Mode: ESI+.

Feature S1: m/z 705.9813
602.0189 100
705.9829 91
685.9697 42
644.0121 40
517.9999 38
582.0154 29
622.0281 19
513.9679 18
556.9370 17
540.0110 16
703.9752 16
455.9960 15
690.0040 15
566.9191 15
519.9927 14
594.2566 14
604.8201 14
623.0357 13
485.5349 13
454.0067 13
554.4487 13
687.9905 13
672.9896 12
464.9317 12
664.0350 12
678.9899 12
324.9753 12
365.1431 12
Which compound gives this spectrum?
Level 4: C19H22FNO20S2 | [M+K]+. Eluted at 1.1 min.
Peaks:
566.9191 C17H8FO17S2+
622.0281 C19H21KNO20+
623.0357 C19H22KNO20+•
644.0121 C19H22FKO19S+•
685.9697 C19H21KNO20S2+
705.9829 C19H22FKNO20S2+ precursor

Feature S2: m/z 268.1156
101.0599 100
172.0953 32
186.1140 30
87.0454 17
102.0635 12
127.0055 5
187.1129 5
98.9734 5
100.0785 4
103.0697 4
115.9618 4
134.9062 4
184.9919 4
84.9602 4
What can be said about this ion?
The ion is C11H19NNaO5+. This ion alone may not settle the call. Eluted at 3.7 min.
Peaks:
101.0599 C5H9O2+
172.0953 C6H15NNaO3+

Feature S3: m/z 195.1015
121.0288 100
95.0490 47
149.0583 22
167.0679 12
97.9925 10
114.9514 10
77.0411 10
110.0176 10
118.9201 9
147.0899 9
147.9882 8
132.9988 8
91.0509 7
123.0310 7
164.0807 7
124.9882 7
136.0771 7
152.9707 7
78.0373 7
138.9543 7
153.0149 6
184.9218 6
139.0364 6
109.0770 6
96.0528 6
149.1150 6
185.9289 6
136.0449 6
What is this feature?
The ion is C11H15O3+. Eluted at 6.1 min.
Peaks:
95.0490 C6H7O+
121.0288 C7H5O2+
Candidates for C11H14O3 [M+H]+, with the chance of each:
Butyl paraben, CCCCOC(=O)c1ccc(O)cc1, p=0.26
Isobutyl 4-hydroxybenzoate, CC(C)COC(=O)c1ccc(O)cc1, p=0.05
2-(butoxymethyl)cyclohexa-2,5-diene-1,4-dione, CCCCOCC1=CC(=O)C=CC1=O, p=0.03
something else, p=0.66

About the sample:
Organism or sample type: Rattus norvegicus
MS platform: maXis
Sample metadata: blank or medium control
Method: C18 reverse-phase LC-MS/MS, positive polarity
Material: feces
Dataset: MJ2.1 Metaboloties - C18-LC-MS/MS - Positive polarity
Tags: MJ2.1 metabolites
Repository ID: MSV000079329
